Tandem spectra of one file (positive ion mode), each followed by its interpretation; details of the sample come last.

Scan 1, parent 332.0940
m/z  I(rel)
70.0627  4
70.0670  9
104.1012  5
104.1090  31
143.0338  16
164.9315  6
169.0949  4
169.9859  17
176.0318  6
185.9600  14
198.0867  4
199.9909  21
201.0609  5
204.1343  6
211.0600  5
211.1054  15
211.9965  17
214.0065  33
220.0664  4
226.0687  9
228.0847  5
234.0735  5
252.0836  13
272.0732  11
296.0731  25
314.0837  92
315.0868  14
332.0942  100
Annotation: [M+Na]+ of C11H19NO9: N-acetylneuraminate, CC(=O)NC1C(O)CC(O)(C(=O)O)OC1C(O)C(O)CO, or an isomer much like it. Estimated probability 0.91. It comes off at 0.3 min.
Peak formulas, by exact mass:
  m/z 143.0338 C6H7O4+
  m/z 201.0609 C5H13O8+
  m/z 211.0600 C10H11O5+
  m/z 226.0687 C8H13NNaO5+
  m/z 228.0847 C8H15NNaO5+
  m/z 252.0836 C10H15NNaO5+ (loss of CH4O4)
  m/z 272.0732 C9H15NNaO7+ (loss of C2H4O2)
  m/z 314.0837 C11H17NNaO8+ (loss of H2O)
  m/z 332.0942 C11H19NNaO9+ precursor
Ranked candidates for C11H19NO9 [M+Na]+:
  N-acetylneuraminate, CC(=O)NC1C(O)CC(O)(C(=O)O)OC1C(O)C(O)CO, p=0.13
  not listed, p=0.87

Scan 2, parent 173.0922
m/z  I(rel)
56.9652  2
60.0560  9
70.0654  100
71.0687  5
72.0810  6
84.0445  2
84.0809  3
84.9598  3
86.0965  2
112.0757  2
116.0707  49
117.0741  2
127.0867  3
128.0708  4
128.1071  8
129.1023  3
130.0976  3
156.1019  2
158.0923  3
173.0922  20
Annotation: [M+H]+ of C7H12N2O3: Glycyl-L-proline, NCC(=O)N1CCCC1C(=O)O, or an isomer much like it. Likely class: Carboxylic acids and derivatives. Estimated probability 0.92. It comes off at 0.4 min.
Peak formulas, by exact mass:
  m/z 70.0654 C4H8N+
  m/z 72.0810 C4H10N+
  m/z 116.0707 C5H10NO2+ (loss of C2H3NO)
  m/z 128.0708 C6H10NO2+ (loss of CH3NO)
  m/z 173.0922 C7H13N2O3+ precursor
Ranked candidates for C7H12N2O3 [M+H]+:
  Glycyl-L-proline, NCC(=O)N1CCCC1C(=O)O, p=0.92
  not listed, p=0.08

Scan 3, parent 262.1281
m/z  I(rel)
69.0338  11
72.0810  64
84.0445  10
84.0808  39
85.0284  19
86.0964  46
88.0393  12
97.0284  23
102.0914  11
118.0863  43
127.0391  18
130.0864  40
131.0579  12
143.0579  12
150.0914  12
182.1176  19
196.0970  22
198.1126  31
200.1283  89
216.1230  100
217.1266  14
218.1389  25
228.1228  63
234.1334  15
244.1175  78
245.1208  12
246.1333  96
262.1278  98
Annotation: The ion is C11H20NO6+. Likely class: Carboxylic acids and derivatives. Estimated probability 0.99. It comes off at 0.4 min.
Peak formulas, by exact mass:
  m/z 69.0338 C4H5O+
  m/z 72.0810 C4H10N+
  m/z 84.0445 C4H6NO+
  m/z 84.0808 C5H10N+
  m/z 85.0284 C4H5O2+
  m/z 86.0964 C5H12N+
  m/z 88.0393 C3H6NO2+
  m/z 97.0284 C5H5O2+
  m/z 102.0914 C5H12NO+
  m/z 118.0863 C5H12NO2+
  m/z 127.0391 C6H7O3+
  m/z 130.0864 C6H12NO2+
  m/z 150.0914 C9H12NO+
  m/z 182.1176 C10H16NO2+ (loss of CH4O4)
  m/z 196.0970 C10H14NO3+ (loss of CH6O3)
  m/z 198.1126 C10H16NO3+ (loss of CH2O2 + H2O)
  m/z 200.1283 C10H18NO3+ (loss of CH2O3)
  m/z 216.1230 C10H18NO4+ (loss of CH2O2)
  m/z 218.1389 C10H20NO4+ (loss of CO2)
  m/z 234.1334 C10H20NO5+ (loss of CO)
  m/z 244.1175 C11H18NO5+ (loss of H2O)
  m/z 262.1278 C11H20NO6+ precursor
Ranked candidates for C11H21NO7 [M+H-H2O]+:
  N-(1-Deoxy-1-fructosyl)valine, CC(C)C(NCC1(O)OC(CO)C(O)C1O)C(=O)O, p=0.10
  CC(C)C(NCC(=O)C(O)C(O)C(O)CO)C(=O)O, p=0.06
  Fructosyl valine, CC(C)C(NC1(CO)OC(CO)C(O)C1O)C(=O)O, p=0.03
  not listed, p=0.81

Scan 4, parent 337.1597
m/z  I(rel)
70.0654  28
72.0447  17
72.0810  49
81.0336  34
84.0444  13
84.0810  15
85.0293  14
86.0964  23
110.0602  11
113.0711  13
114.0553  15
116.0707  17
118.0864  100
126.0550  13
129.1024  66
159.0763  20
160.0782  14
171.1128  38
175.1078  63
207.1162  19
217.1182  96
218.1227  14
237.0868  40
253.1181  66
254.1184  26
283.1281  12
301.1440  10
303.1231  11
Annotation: Ion C13H25N2O8+, likely [M+H]+ of C13H24N2O8; structure open. Likely class: Carboxylic acids and derivatives. Estimated probability 0.95. It comes off at 0.5 min.
Peak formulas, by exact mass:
  m/z 70.0654 C4H8N+
  m/z 72.0447 C3H6NO+
  m/z 72.0810 C4H10N+
  m/z 81.0336 C5H5O+
  m/z 84.0444 C4H6NO+
  m/z 84.0810 C5H10N+
  m/z 85.0293 C4H5O2+
  m/z 86.0964 C5H12N+
  m/z 110.0602 C6H8NO+
  m/z 113.0711 C5H9N2O+
  m/z 114.0553 C5H8NO2+
  m/z 116.0707 C5H10NO2+
  m/z 118.0864 C5H12NO2+
  m/z 126.0550 C6H8NO2+
  m/z 129.1024 C6H13N2O+
  m/z 159.0763 C6H11N2O3+
  m/z 171.1128 C8H15N2O2+
  m/z 175.1078 C7H15N2O3+
  m/z 217.1182 C9H17N2O4+
  m/z 237.0868 C11H13N2O4+
  m/z 253.1181 C12H17N2O4+ (loss of CH8O4)
  m/z 283.1281 C13H19N2O5+ (loss of 3 H2O)
Ranked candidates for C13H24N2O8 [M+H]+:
  CC(C)C(NC(=O)CNC1OC(CO)C(O)C(O)C1O)C(=O)O (in silico), p=0.08
  CC(C)C(NC(=O)CNC(C=O)C(O)C(O)C(O)CO)C(=O)O (in silico), p=0.03
  CC(C)C(NC(=O)CNC1C(O)OC(CO)C(O)C1O)C(=O)O (in silico), p=0.03
  not listed, p=0.86

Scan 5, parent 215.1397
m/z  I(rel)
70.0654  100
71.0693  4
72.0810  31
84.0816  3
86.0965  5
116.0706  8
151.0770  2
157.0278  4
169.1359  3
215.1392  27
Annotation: Level 2: H-Pro-Val-OH | C10H18N2O3 | [M+H]+ | CC(C)C(NC(=O)C1CCCN1)C(=O)O. It comes off at 1.4 min.
Peak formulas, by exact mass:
  m/z 70.0654 C4H8N+ pyrrolinium (proline/pyrrolidine immonium)
  m/z 72.0810 C4H10N+ valine immonium
  m/z 84.0816 C5H10N+
  m/z 86.0965 C5H12N+
  m/z 116.0706 C5H10NO2+ (*NC(C(=O)O)C(C)C)
  m/z 215.1392 C10H19N2O3+ precursor

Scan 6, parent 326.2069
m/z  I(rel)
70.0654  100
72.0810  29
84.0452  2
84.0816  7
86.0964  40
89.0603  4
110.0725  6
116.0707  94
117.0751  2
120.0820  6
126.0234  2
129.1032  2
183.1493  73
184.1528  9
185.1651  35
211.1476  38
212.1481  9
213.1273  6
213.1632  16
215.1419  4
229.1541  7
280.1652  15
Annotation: Ion C16H28N3O4+, likely [M+H]+ of C16H27N3O4; structure open. Likely class: Carboxylic acids and derivatives. Estimated probability 0.95. It comes off at 1.8 min.
Peak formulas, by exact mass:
  m/z 70.0654 C4H8N+
  m/z 72.0810 C4H10N+
  m/z 84.0816 C5H10N+
  m/z 86.0964 C5H12N+
  m/z 116.0707 C5H10NO2+
  m/z 183.1493 C10H19N2O+
  m/z 185.1651 C10H21N2O+
  m/z 213.1273 C15H17O+
  m/z 229.1541 C11H21N2O3+ (loss of C5H7NO)
  m/z 280.1652 C14H22N3O3+ (loss of C2H6O)
Ranked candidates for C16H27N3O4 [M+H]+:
  Pro-Leu-Pro, CC(C)CC(NC(=O)C1CCCN1)C(=O)N1CCCC1C(=O)O, p=0.21
  Pro-Ile-Pro, CCC(C)C(NC(=O)C1CCCN1)C(=O)N1CCCC1C(=O)O, p=0.18
  not listed, p=0.61

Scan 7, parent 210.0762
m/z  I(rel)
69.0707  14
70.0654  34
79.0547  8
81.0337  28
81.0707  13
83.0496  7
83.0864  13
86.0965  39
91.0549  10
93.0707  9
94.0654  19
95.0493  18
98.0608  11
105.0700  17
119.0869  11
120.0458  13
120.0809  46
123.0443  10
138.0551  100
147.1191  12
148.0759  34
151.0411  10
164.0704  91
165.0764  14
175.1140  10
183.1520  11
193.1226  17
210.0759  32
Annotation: Ion C10H12NO4+, likely [M+H]+ of C10H11NO4; structure open. Estimated probability 0.94. It comes off at 1.9 min.
Peak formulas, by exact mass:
  m/z 69.0707 C5H9+
  m/z 70.0654 C4H8N+
  m/z 79.0547 C6H7+
  m/z 81.0337 C5H5O+
  m/z 81.0707 C6H9+
  m/z 83.0496 C5H7O+
  m/z 91.0549 C7H7+
  m/z 93.0707 C7H9+
  m/z 94.0654 C6H8N+
  m/z 95.0493 C6H7O+
  m/z 98.0608 C5H8NO+
  m/z 105.0700 C8H9+
  m/z 120.0809 C8H10N+ (loss of C2H2O4)
  m/z 123.0443 C7H7O2+ (loss of C3H5NO2)
  m/z 138.0551 C7H8NO2+ (loss of C3H4O2)
  m/z 148.0759 C9H10NO+ (loss of CH2O3)
  m/z 164.0704 C9H10NO2+ (loss of CH2O2)
  m/z 210.0759 C10H12NO4+ precursor
Ranked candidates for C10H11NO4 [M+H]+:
  4-(2-hydroxypropanoylamino)benzoic acid, CC(O)C(=O)Nc1ccc(C(=O)O)cc1, p=0.45
  not listed, p=0.55

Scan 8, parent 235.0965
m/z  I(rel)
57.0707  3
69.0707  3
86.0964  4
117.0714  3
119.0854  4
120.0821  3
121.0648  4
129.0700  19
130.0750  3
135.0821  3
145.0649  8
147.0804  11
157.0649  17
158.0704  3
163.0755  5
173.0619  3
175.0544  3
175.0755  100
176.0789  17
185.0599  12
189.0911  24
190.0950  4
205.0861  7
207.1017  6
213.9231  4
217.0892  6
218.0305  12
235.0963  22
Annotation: The ion is C13H15O4+. Estimated probability 1.00. It comes off at 2.1 min.
Peak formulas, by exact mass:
  m/z 129.0700 C10H9+
  m/z 145.0649 C10H9O+ (loss of C3H6O3)
  m/z 147.0804 C10H11O+ (loss of C3H4O3)
  m/z 157.0649 C11H9O+ (loss of C2H6O3)
  m/z 163.0755 C10H11O2+ (loss of C3H4O2)
  m/z 175.0755 C11H11O2+ (loss of C2H4O2)
  m/z 185.0599 C12H9O2+ (loss of CH6O2)
  m/z 189.0911 C12H13O2+ (loss of CH2O2)
  m/z 205.0861 C12H13O3+ (loss of CH2O)
  m/z 207.1017 C12H15O3+ (loss of CO)
  m/z 235.0963 C13H15O4+ precursor

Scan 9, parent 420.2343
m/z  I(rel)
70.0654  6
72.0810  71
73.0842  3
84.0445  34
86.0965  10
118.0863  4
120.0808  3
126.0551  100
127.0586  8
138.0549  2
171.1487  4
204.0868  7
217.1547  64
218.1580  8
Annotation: Best ion formula, uncertain: C18H34N3O8+. Estimated probability 0.52. It comes off at 2.3 min.
Peak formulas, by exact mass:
  m/z 70.0654 C4H8N+
  m/z 72.0810 C4H10N+
  m/z 84.0445 C4H6NO+
  m/z 86.0965 C5H12N+
  m/z 126.0551 C6H8NO2+
  m/z 204.0868 C8H14NO5+
  m/z 217.1547 C10H21N2O3+

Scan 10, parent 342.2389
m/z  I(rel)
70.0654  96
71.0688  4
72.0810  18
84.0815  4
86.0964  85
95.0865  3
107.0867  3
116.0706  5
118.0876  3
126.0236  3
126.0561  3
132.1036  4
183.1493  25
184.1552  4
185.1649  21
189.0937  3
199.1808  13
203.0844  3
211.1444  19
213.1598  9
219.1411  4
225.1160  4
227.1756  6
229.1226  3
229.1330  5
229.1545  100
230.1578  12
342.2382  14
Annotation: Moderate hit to diprotin A, CCC(C)C(N)C(=O)N1CCCC1C(=O)NC(C(=O)O)C(C)CC; C17H31N3O4 as [M+H]+. The formula is firmer than the structure. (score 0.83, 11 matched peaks). It comes off at 2.4 min.
Peak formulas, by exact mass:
  m/z 70.0654 C4H8N+
  m/z 72.0810 C4H10N+
  m/z 84.0815 C5H10N+
  m/z 86.0964 C5H12N+
  m/z 116.0706 C5H10NO2+
  m/z 183.1493 C10H19N2O+
  m/z 211.1444 C11H19N2O2+
  m/z 229.1545 C11H21N2O3+
  m/z 342.2382 C17H32N3O4+ precursor

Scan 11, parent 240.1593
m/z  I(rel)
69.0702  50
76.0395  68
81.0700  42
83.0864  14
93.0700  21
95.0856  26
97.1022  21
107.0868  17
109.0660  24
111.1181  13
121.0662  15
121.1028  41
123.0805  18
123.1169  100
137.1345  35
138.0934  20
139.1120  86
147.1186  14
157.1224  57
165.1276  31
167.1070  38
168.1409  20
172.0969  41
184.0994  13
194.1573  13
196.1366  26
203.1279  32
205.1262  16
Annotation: Ion C13H22NO3+, likely [M+H]+ of C13H21NO3; structure open. Likely class: Carboxylic acids and derivatives. Estimated probability 0.91. It comes off at 2.6 min.
Peak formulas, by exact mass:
  m/z 69.0702 C5H9+
  m/z 76.0395 C2H6NO2+
  m/z 81.0700 C6H9+
  m/z 83.0864 C6H11+
  m/z 93.0700 C7H9+
  m/z 95.0856 C7H11+
  m/z 97.1022 C7H13+
  m/z 123.0805 C8H11O+
  m/z 123.1169 C9H15+
  m/z 139.1120 C9H15O+
  m/z 157.1224 C9H17O2+ (loss of C4H5NO)
  m/z 165.1276 C11H17O+ (loss of C2H5NO2)
  m/z 167.1070 C10H15O2+ (loss of C3H7NO)
  m/z 172.0969 C8H14NO3+ (loss of C5H8)
Ranked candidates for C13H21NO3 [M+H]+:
  CC(C)=CCCC(C)=CCC(=O)NCC(=O)O (in silico), p=0.16
  not listed, p=0.84

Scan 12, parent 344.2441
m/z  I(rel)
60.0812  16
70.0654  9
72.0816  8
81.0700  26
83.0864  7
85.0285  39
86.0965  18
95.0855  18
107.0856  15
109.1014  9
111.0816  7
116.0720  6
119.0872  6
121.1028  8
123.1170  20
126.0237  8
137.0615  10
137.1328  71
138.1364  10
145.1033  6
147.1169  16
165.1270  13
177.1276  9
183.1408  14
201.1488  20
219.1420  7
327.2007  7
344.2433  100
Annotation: Fragments are those of a acylcarnitine. Mass fits CAR 11:1;O, C18H33NO5, as [M+H]+. It comes off at 2.9 min.
Peak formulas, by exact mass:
  m/z 60.0812 C3H10N+
  m/z 70.0654 C4H8N+
  m/z 72.0816 C4H10N+
  m/z 81.0700 C6H9+
  m/z 83.0864 C6H11+
  m/z 85.0285 C4H5O2+
  m/z 86.0965 C5H12N+
  m/z 95.0855 C7H11+
  m/z 107.0856 C8H11+
  m/z 109.1014 C8H13+
  m/z 123.1170 C9H15+
  m/z 137.1328 C10H17+
  m/z 147.1169 C11H15+
  m/z 165.1270 C11H17O+
  m/z 177.1276 C12H17O+
  m/z 201.1488 C11H21O3+
  m/z 344.2433 C18H34NO5+ precursor

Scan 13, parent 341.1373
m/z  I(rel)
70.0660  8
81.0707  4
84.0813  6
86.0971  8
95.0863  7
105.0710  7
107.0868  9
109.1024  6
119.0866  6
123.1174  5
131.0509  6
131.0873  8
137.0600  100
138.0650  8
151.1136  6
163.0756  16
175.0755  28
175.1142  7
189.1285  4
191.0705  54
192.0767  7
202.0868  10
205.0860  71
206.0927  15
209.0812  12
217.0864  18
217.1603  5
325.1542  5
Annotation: The ion is C20H21O5+. Estimated probability 1.00. It comes off at 3.0 min.
Peak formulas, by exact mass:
  m/z 95.0863 C7H11+
  m/z 123.1174 C9H15+
  m/z 137.0600 C8H9O2+
  m/z 163.0756 C10H11O2+
  m/z 175.0755 C11H11O2+
  m/z 191.0705 C11H11O3+
  m/z 205.0860 C12H13O3+
  m/z 209.0812 C11H13O4+
  m/z 217.0864 C13H13O3+

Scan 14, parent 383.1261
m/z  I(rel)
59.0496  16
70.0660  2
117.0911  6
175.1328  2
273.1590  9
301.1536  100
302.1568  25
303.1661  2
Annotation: Unknown. It comes off at 3.3 min.

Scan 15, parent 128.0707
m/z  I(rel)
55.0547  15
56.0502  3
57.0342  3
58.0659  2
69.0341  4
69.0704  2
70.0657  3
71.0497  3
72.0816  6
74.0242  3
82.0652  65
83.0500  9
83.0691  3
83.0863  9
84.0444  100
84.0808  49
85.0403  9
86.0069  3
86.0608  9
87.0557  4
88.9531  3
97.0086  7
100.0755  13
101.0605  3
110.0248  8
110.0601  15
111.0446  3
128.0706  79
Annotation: Level 3: related to the [M+H-H2O]+ ion of 5-aminopentanoate, NCCCCC(=O)O, with +CO (+27.9949 Da). That gives C6H10NO2+. The formula is firmer than the structure. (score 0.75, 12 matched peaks). It comes off at 3.3 min.
Peak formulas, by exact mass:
  m/z 55.0547 C4H7+ (loss of C2H3NO2)
  m/z 56.0502 C3H6N+ (loss of C3H4O2)
  m/z 57.0342 C3H5O+ (loss of C3H5NO)
  m/z 58.0659 C3H8N+ (loss of C3H2O2)
  m/z 72.0816 C4H10N+ (loss of C2O2)
  m/z 82.0652 C5H8N+ (loss of CH2O2)
  m/z 83.0500 C5H7O+ (loss of CH3NO)
  m/z 84.0444 C4H6NO+ (loss of C2H4O)
  m/z 86.0608 C4H8NO+ (loss of C2H2O)
  m/z 100.0755 C5H10NO+ (loss of CO)
  m/z 110.0601 C6H8NO+ (loss of H2O)
  m/z 111.0446 C6H7O2+ (loss of NH3)
  m/z 128.0706 C6H10NO2+ precursor

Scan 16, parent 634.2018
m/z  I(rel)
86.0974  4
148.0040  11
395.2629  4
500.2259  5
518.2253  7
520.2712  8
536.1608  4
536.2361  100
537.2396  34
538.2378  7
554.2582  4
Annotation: Not annotated. It comes off at 3.4 min.

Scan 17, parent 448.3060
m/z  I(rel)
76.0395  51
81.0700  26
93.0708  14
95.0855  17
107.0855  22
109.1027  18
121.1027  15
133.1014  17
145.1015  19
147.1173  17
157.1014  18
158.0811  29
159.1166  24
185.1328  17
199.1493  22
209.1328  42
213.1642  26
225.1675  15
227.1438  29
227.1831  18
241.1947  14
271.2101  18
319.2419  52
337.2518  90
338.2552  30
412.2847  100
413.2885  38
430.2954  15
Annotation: [M+H-H2O]+, C26H43NO6, C(=O)(CCC(C)C1CCC2C3C(O)CC4CC(O)CCC4(C)C3CC(O)C12C)NCC(=O)O, glycocholic acid [level 2]. Class: Steroids and steroid derivatives. It comes off at 3.5 min.
Peak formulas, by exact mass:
  m/z 76.0395 C2H6NO2+
  m/z 81.0700 C6H9+
  m/z 93.0708 C7H9+
  m/z 95.0855 C7H11+
  m/z 107.0855 C8H11+
  m/z 133.1014 C10H13+
  m/z 145.1015 C11H13+
  m/z 147.1173 C11H15+
  m/z 157.1014 C12H13+
  m/z 158.0811 C7H12NO3+ (*C(C)CCC(=O)NCC(=O)O)
  m/z 159.1166 C12H15+
  m/z 185.1328 C14H17+
  m/z 199.1493 C15H19+
  m/z 209.1328 C16H17+
  m/z 213.1642 C16H21+
  m/z 227.1438 C16H19O+
  m/z 241.1947 C18H25+
  m/z 319.2419 C24H31+
  m/z 337.2518 C24H33O+
  m/z 412.2847 C26H38NO3+ (loss of 2 H2O)
  m/z 430.2954 C26H40NO4+ (loss of H2O)

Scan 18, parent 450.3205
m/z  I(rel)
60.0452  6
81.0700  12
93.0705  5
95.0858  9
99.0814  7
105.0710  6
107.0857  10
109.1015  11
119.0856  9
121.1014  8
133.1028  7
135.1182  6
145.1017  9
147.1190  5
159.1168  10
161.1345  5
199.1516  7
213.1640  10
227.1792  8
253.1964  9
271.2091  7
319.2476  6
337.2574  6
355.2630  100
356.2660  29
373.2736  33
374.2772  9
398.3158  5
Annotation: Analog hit: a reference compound | CC(CCC(=O)O)C1CCC2C3C(O)CC4CC(NCC(=O)O)CCC4(C)C3CC(O)C12C | [M+H]+ | delta -15.9949 | -O. That gives C26H43NO5 ([M+H]+). The link is tentative. It comes off at 3.9 min.
Peak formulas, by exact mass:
  m/z 60.0452 C2H6NO+
  m/z 81.0700 C6H9+
  m/z 93.0705 C7H9+
  m/z 95.0858 C7H11+
  m/z 107.0857 C8H11+
  m/z 109.1015 C8H13+
  m/z 119.0856 C9H11+
  m/z 121.1014 C9H13+
  m/z 145.1017 C11H13+
  m/z 159.1168 C12H15+
  m/z 213.1640 C16H21+
  m/z 227.1792 C17H23+
  m/z 355.2630 C24H35O2+ (loss of C2H9NO3)
  m/z 373.2736 C24H37O3+ (loss of C2H7NO2)

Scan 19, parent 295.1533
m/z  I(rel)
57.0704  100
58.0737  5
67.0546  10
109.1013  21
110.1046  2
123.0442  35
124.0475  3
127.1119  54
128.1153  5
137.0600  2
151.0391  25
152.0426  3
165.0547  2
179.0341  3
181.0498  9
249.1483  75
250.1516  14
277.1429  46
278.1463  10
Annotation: Ion C16H23O5+, likely [M+H]+ of C16H22O5; structure open. Likely class: Organooxygen compounds. Estimated probability 0.99. It comes off at 4.4 min.
Peak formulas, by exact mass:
  m/z 57.0704 C4H9+
  m/z 67.0546 C5H7+
  m/z 109.1013 C8H13+
  m/z 123.0442 C7H7O2+
  m/z 127.1119 C8H15O+
  m/z 151.0391 C8H7O3+
  m/z 181.0498 C9H9O4+
  m/z 249.1483 C15H21O3+ (loss of CH2O2)
  m/z 277.1429 C16H21O4+ (loss of H2O)
Ranked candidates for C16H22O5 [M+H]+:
  Cytosporone A, CCCCCCCC(=O)c1c(O)cc(O)cc1CC(=O)O, p=0.30
  not listed, p=0.70

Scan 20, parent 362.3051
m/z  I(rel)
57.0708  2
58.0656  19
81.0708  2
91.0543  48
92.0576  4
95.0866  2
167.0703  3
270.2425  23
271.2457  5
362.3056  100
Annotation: The ion is C23H40NO2+. Likely class: Benzene and substituted derivatives. Estimated probability 1.00. It comes off at 4.4 min.
Peak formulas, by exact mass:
  m/z 57.0708 C4H9+
  m/z 58.0656 C3H8N+
  m/z 81.0708 C6H9+
  m/z 91.0543 C7H7+
  m/z 95.0866 C7H11+
  m/z 270.2425 C16H32NO2+ (loss of C7H8)
  m/z 362.3056 C23H40NO2+ precursor

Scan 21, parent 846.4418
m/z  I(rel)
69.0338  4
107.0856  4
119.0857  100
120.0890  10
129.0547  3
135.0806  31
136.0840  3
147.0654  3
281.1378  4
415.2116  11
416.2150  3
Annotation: Unknown. It comes off at 4.9 min.

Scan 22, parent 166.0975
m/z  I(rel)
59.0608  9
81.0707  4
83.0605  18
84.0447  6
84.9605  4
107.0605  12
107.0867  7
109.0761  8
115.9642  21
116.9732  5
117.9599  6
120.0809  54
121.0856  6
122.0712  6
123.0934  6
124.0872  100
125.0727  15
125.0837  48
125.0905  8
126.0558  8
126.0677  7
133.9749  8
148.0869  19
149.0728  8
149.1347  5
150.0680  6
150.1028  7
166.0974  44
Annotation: Ion C8H12N3O+, likely [M+H]+ of C8H11N3O; structure open. Estimated probability 0.85. It comes off at 5.4 min.
Peak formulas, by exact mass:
  m/z 59.0608 C2H7N2+
  m/z 81.0707 C6H9+ (loss of C2H3N3O)
  m/z 83.0605 C4H7N2+ (loss of C4H5NO)
  m/z 84.0447 C4H6NO+ (loss of C4H6N2)
  m/z 107.0605 C6H7N2+ (loss of C2H5NO)
  m/z 109.0761 C6H9N2+ (loss of C2H3NO)
  m/z 122.0712 C6H8N3+ (loss of C2H4O)
  m/z 124.0872 C6H10N3+ (loss of C2H2O)
  m/z 148.0869 C8H10N3+ (loss of H2O)
  m/z 166.0974 C8H12N3O+ precursor
Ranked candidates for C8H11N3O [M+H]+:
  N-(2,5-dimethylpyrimidin-4-yl)acetamide, CC(=O)Nc1nc(C)ncc1C (in silico), p=0.09
  CC(=O)Nc1cnc(C)nc1C (in silico), p=0.04
  CC(=O)Nc1nc(C)cnc1C (in silico), p=0.04
  not listed, p=0.83

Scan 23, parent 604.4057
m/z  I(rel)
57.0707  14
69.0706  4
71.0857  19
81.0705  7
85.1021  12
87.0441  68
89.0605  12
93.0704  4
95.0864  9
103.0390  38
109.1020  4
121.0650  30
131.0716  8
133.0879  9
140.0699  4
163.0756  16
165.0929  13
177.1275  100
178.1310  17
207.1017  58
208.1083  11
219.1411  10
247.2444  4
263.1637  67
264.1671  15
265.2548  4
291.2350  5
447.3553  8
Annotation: Ion C31H58NO10+, likely [M+NH4]+ of C31H54O10; structure open. Estimated probability 0.96. It comes off at 5.5 min.
Peak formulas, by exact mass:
  m/z 57.0707 C4H9+
  m/z 71.0857 C5H11+
  m/z 81.0705 C6H9+
  m/z 85.1021 C6H13+
  m/z 87.0441 C4H7O2+
  m/z 89.0605 C4H9O2+
  m/z 95.0864 C7H11+
  m/z 103.0390 C4H7O3+
  m/z 109.1020 C8H13+
  m/z 121.0650 C8H9O+
  m/z 163.0756 C10H11O2+
  m/z 177.1275 C12H17O+
  m/z 207.1017 C12H15O3+
  m/z 208.1083 C12H16O3+•
  m/z 263.1637 C16H23O3+

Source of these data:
Species: Mus musculus
MS platform: Q-Exactive
Preparation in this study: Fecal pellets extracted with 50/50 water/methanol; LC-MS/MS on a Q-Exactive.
Latitude and longitude as deposited: 32.84 N, 117.26 W
Time: collection 16
Genotype: LDLR knockout
Treatment: room air control
Material: feces
Cage: 4
Extract: 50/50 water/methanol
Setting: On counter
Dose: 8 weeks
Medium: high-fat diet
Dataset: Mouse Fecal Metabolites
Keywords: Mouse, Fecal, Feces
Repository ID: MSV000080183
